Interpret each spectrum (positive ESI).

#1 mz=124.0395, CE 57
51.0236 [1]
53.0392 [3] [C4H5+]
68.0499 [1] [C4H6N+]
78.0343 [3] [C5H4N+]
79.0423 [1]
80.0499 [25] [C5H6N+]
83.0608 [2]
96.0447 [21] [C5H6NO+]
124.0395 [100] [C6H6NO2+ precursor]
Call: C6H5NO2, seen as [M+H]+. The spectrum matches nicotinic acid, c1cncc(C(=O)O)c1 (MSI level 2). Could also be Isonicotinic acid (O=C(O)c1ccncc1). Belongs to Organoheterocyclic compounds / Pyridines and derivatives. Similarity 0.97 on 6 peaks. Retention time: 64 s.

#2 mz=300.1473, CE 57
78.0343 [5]
90.0343 [6] [C6H4N+]
93.0578 [3]
108.0447 [3]
113.0031 [4]
140.9977 [20] [C6H4ClNO+•]
156.0210 [3] [C7H7ClNO+ (piece *c1cc(Cl)c(N)cc1OC)]
168.0086 [12] [C7H5ClN2O+•]
183.0322 [12] [C8H8ClN2O+]
184.0161 [53] [C8H7ClNO2+ (piece *C(=O)c1cc(Cl)c(N)cc1OC)]
187.0030 [4]
212.0347 [10] [C9H9ClN2O2+•]
227.0583 [100] [C10H12ClN2O2+ (piece *CCNC(=O)c1cc(Cl)c(N)cc1OC)]
300.1474 [46] [C14H23ClN3O2+ precursor]
Call: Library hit: Metoclopramide; C14H22ClN3O2; [M+H]+; CCN(CC)CCNC(=O)c1cc(Cl)c(N)cc1OC. Compound class: Benzenoids / Benzene and substituted derivatives. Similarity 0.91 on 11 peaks. Retention time: 59 s.

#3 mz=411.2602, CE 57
56.0501 [27] [C3H6N+]
70.0657 [100] [C4H8N+]
98.0970 [9] [C6H12N+]
112.1124 [9] [C7H14N+]
141.1384 [4] [C8H17N2+]
153.1022 [34] [C8H13N2O+]
169.1338 [14] [C9H17N2O+]
181.0973 [4] [C9H13N2O2+]
197.1287 [20] [C10H17N2O2+]
215.1391 [84] [C10H19N2O3+]
294.1810 [5] [C15H24N3O3+]
298.1763 [29] [C14H24N3O4+]
365.2554 [5] [C19H33N4O3+]
411.2601 [21] [C20H35N4O5+ precursor]
Call: Likely formula C20H34N4O5 ([M+H]+, ion C20H35N4O5+). Likely class: Polypeptides. (p = 0.98). Retention time: 62 s.

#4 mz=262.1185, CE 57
65.0391 [4]
91.0546 [100] [C7H7+]
103.0546 [5] [C8H7+]
120.0809 [6] [C8H10N+]
130.0653 [20] [C9H8N+]
147.0917 [4]
157.0763 [6] [C10H9N2+]
158.0601 [5] [C10H8NO+]
175.0866 [22] [C10H11N2O+]
198.1319 [7]
203.0815 [19] [C11H11N2O2+]
245.0921 [84] [C13H13N2O3+]
262.1188 [5] [C13H16N3O3+ precursor]
Call: Likely formula C13H15N3O3 ([M+H]+, ion C13H16N3O3+). (p = 0.86). Retention time: 55 s.
Chance of each structure for C13H15N3O3 [M+H]+: 2-[(2S,5S)-5-benzyl-3,6-dioxopiperazin-2-yl]acetamide, NC(=O)CC1NC(=O)C(Cc2ccccc2)NC1=O (in silico) (0.21); something else (0.79)

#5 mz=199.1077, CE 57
61.0289 [7] [C2H5O2+]
66.0344 [8] [C4H4N+]
80.0499 [16] [C5H6N+]
108.0685 [15] [C6H8N2+•]
109.0763 [20] [C6H9N2+]
121.0762 [62] [C7H9N2+]
125.0711 [20] [C6H9N2O+]
133.0762 [26] [C8H9N2+]
135.0917 [43] [C8H11N2+]
137.0706 [10] [C7H9N2O+]
145.0760 [12] [C9H9N2+]
163.0867 [77] [C9H11N2O+]
181.0972 [55] [C9H13N2O2+]
199.1078 [100] [C9H15N2O3+ precursor]
Call: Likely formula C9H14N2O3 ([M+H]+, ion C9H15N2O3+). Likely class: Diazines. (p = 1.00). Retention time: 60 s.
Chance of each structure for C9H14N2O3 [M+H]+: 4-(6-methylpyrazin-2-yl)butane-1,2,3-triol, Cc1cncc(CC(O)C(O)CO)n1 (0.16); 2-Methyl-3-(2',3',4'-trihydroxybutyl)pyrazine, Cc1nccnc1CC(O)C(O)CO (0.13); something else (0.71)

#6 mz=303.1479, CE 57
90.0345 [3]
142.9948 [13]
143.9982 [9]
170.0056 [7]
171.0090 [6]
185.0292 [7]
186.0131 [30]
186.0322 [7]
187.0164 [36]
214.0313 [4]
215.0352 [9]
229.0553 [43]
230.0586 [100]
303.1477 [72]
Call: Unknown. Retention time: 55 s.

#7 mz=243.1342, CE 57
84.0449 [86] [C4H6NO+]
86.0969 [90] [C5H12N+]
87.1001 [17]
91.0546 [18] [C7H7+]
93.0702 [13] [C7H9+]
95.0495 [22] [C6H7O+]
103.0545 [22] [C8H7+]
105.0703 [14] [C8H9+]
121.0650 [100] [C8H9O+]
123.0919 [26] [C7H11N2+]
197.1286 [51] [C10H17N2O2+]
198.1320 [18]
225.1234 [50] [C11H17N2O3+]
226.1267 [51]
Call: Likely formula C11H18N2O4 ([M+H]+, ion C11H19N2O4+). Likely class: Carboxylic acids and derivatives. (p = 0.99). Retention time: 54 s.
Chance of each structure for C11H18N2O4 [M+H]+: CC(C)CC1NC(=O)C(CCC(=O)O)NC1=O (0.48); 3-(5-butan-2-yl-3,6-dioxopiperazin-2-yl)propanoic acid, CCC(C)C1NC(=O)C(CCC(=O)O)NC1=O (0.04); something else (0.48)

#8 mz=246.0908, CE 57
56.0501 [17] [C3H6N+]
61.0112 [36] [C2H5S+]
84.0449 [7] [C4H6NO+]
98.0240 [5] [C4H4NO2+]
111.0556 [31] [C5H7N2O+]
125.0350 [9] [C5H5N2O2+]
139.0503 [18] [C6H7N2O2+]
159.0588 [27] [C6H11N2OS+]
181.0609 [62] [C8H9N2O3+]
182.1008 [6]
184.0426 [10] [C8H10NO2S+]
187.0536 [9] [C7H11N2O2S+]
229.0643 [100] [C9H13N2O3S+]
246.0916 [8] [C9H16N3O3S+ precursor]
Call: Likely formula C9H15N3O3S ([M+H]+, ion C9H16N3O3S+). (p = 0.96). Retention time: 63 s.
Chance of each structure for C9H15N3O3S [M+H]+: CSCCC1NC(=O)C(CC(N)=O)NC1=O (in silico) (0.17); something else (0.83)

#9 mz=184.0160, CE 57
54.0345 [4] [C3H4N+]
63.0235 [5] [C5H3+]
78.0343 [18] [C5H4N+]
82.0292 [5] [C4H4NO+]
90.0343 [6] [C6H4N+]
93.0578 [4] [C6H7N+•]
99.0000 [3] [C5H4Cl+]
108.0448 [2] [C6H6NO+]
113.0030 [5] [C5H4ClN+•]
128.0262 [2] [C6H7ClN+]
140.9977 [17] [C6H4ClNO+•]
144.0213 [4]
154.0055 [2] [C7H5ClNO+]
184.0161 [100] [C8H7ClNO2+ precursor]
Call: The ion is C8H7ClNO2+. Likely class: Benzene and substituted derivatives. (p = 0.96). Retention time: 57 s.

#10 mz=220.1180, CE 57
57.0704 [7] [C4H9+]
67.0547 [9] [C5H7+]
70.0293 [12] [C3H4NO+]
72.0450 [13] [C3H6NO+]
85.0652 [10] [C5H9O+]
90.0554 [100] [C3H8NO2+]
95.0494 [7] [C6H7O+]
98.0240 [13] [C4H4NO2+]
103.0756 [6] [C5H11O2+ (piece *C(O)C(C)(C)CO)]
116.0345 [15] [C4H6NO3+ (piece *C(=O)NCCC(=O)O)]
124.0759 [16] [C7H10NO+]
184.0971 [22] [C9H14NO3+]
202.1074 [37] [C9H16NO4+]
220.1181 [72] [C9H18NO5+ precursor]
Call: Putatively pantothenic acid (C9H17NO5, [M+H]+): O=C(O)CCNC(=O)C(O)C(C)(C)CO. Compound class: Organooxygen compounds. Retention time: 61 s.

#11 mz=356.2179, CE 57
56.0501 [4]
69.0704 [8] [C5H9+]
70.0656 [2]
84.0449 [36] [C4H6NO+]
86.0969 [100] [C5H12N+]
129.0662 [4] [C5H9N2O2+]
132.1021 [62] [C6H14NO2+]
197.1285 [27] [C10H17N2O2+]
225.1232 [6] [C11H17N2O3+]
Call: The ion is C17H30N3O5+. (p = 1.00). Retention time: 61 s.

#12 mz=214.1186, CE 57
51.0236 [10] [C4H3+]
53.0392 [30] [C4H5+]
72.0813 [17] [C4H10N+]
77.0391 [14] [C6H5+]
82.0656 [9] [C5H8N+]
85.0401 [15] [C3H5N2O+]
95.0496 [100] [C6H7O+]
99.0921 [17] [C5H11N2+]
105.0451 [37] [C6H5N2+]
127.0868 [36] [C6H11N2O+]
141.0006 [78]
155.0817 [9] [C7H11N2O2+]
158.0272 [66]
197.0923 [60] [C9H13N2O3+]
Call: Likely formula C9H15N3O3 ([M+H]+, ion C9H16N3O3+). Likely class: Carboxylic acids and derivatives. (p = 0.95). Retention time: 65 s.
Chance of each structure for C9H15N3O3 [M+H]+: 2-[(2S,5S)-3,6-dioxo-5-propan-2-ylpiperazin-2-yl]acetamide, CC(C)C1NC(=O)C(CC(N)=O)NC1=O (in silico) (0.14); N-[1-(2,5-dioxoimidazolidin-4-yl)-2-methylpropyl]acetamide, CC(=O)NC(C(C)C)C1NC(=O)NC1=O (0.03); something else (0.83)

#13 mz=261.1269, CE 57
69.0706 [5] [C5H9+]
73.0401 [3]
84.0449 [7] [C4H6NO+]
85.0401 [8] [C3H5N2O+]
86.0968 [4] [C5H12N+]
96.0809 [3]
97.0651 [5] [C6H9O+]
101.0713 [4] [C4H9N2O+]
113.1077 [6] [C6H13N2+]
141.1022 [11] [C7H13N2O+]
152.1071 [3]
169.1336 [15] [C9H17N2O+]
197.1286 [100] [C10H17N2O2+]
261.1265 [18] [C11H21N2O3S+ precursor]
Call: Likely formula C11H20N2O3S ([M+H]+, ion C11H21N2O3S+). Likely class: Carboxylic acids and derivatives. (p = 0.99). Retention time: 56 s.

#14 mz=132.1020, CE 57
69.0704 [8] [C5H9+]
86.0969 [100] [C5H12N+]
132.1019 [2] [C6H14NO2+ precursor]
Call: The ion is C6H14NO2+. Likely class: Carboxylic acids and derivatives. Possibly formed in the source. (p = 1.00). Retention time: 62 s.

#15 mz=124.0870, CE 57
53.0392 [13] [C4H5+]
68.0501 [3]
78.0344 [14] [C5H4N+]
79.0425 [3]
80.0499 [100] [C5H6N+]
83.0607 [10] [C4H7N2+]
96.0448 [74]
124.0870 [59] [C6H10N3+ precursor]
Call: Likely formula C6H9N3 ([M+H]+, ion C6H10N3+). (p = 0.99). Retention time: 62 s.
Chance of each structure for C6H9N3 [M+H]+: benzene-1,3,5-triamine, Nc1cc(N)cc(N)c1 (0.12); 2,5-dimethylpyrimidin-4-amine, Cc1ncc(C)c(N)n1 (0.05); 2-amino-4,6-dimethylpyrimidine, Cc1cc(C)nc(N)n1 (0.04); something else (0.79)

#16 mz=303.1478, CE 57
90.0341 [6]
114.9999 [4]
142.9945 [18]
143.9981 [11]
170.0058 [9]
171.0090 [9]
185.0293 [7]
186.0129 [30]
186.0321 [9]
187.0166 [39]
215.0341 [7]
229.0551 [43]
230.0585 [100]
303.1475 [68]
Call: No confident match or formula. Retention time: 60 s.

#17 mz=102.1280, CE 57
56.0500 [7]
58.0657 [7] [C3H8N+]
60.0813 [43] [C3H10N+]
72.0812 [2]
73.0635 [1]
74.0969 [9] [C4H12N+]
102.1280 [100] [C6H16N+ precursor]
Call: The ion is C6H16N+. Likely class: Organonitrogen compounds. (p = 1.00). Retention time: 64 s.

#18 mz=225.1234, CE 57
56.0501 [7] [C3H6N+]
69.0705 [6] [C5H9+]
84.0449 [82] [C4H6NO+]
86.0969 [100] [C5H12N+]
129.0660 [11] [C5H9N2O2+]
141.0659 [4]
169.1334 [2]
197.1286 [58] [C10H17N2O2+]
225.1234 [25] [C11H17N2O3+ precursor]
Call: The ion is C11H17N2O3+. Likely class: Carboxylic acids and derivatives. (p = 1.00). Retention time: 58 s.

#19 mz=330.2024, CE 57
69.0704 [14] [C5H9+]
70.0293 [10] [C3H4NO+]
72.0449 [15] [C3H6NO+]
72.0813 [19] [C4H10N+]
86.0969 [29] [C5H12N+]
118.0865 [10] [C5H12NO2+]
128.1072 [100] [C7H14NO+]
167.1178 [10] [C9H15N2O+]
175.1079 [11] [C7H15N2O3+]
185.1286 [12] [C9H17N2O2+]
195.1129 [32] [C10H15N2O2+]
213.1236 [36] [C10H17N2O3+]
217.1185 [26] [C9H17N2O4+]
330.2024 [20] [C15H28N3O5+ precursor]
Call: Likely formula C15H27N3O5 ([M+H]+, ion C15H28N3O5+). Likely class: Carboxylic acids and derivatives. (p = 0.86). Retention time: 65 s.

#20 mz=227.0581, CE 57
78.0343 [3] [C5H4N+]
82.0292 [2] [C4H4NO+]
90.0343 [4] [C6H4N+]
93.0577 [2]
113.0030 [3] [C5H4ClN+•]
140.9977 [13] [C6H4ClNO+•]
148.0633 [2]
156.0211 [3] [C7H7ClNO+]
168.0086 [11] [C7H5ClN2O+•]
183.0321 [13] [C8H8ClN2O+]
184.0161 [27] [C8H7ClNO2+]
187.0032 [2]
212.0347 [13] [C9H9ClN2O2+•]
227.0582 [100] [C10H12ClN2O2+ precursor]
Call: Ion formula probably C10H12ClN2O2+. (p = 0.53). Retention time: 57 s.

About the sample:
Mass spectrometer: Thermo Q Exactive HF hybrid Orbitrap
This injection: dose: 20 µM; material: bacterial growth medium; run type: medium control; treatment: Metoclopramidehydrochloride; medium: Brain Heart Infusion
Study: Bioaccumulation and degradation of drugs in stool-derived communities
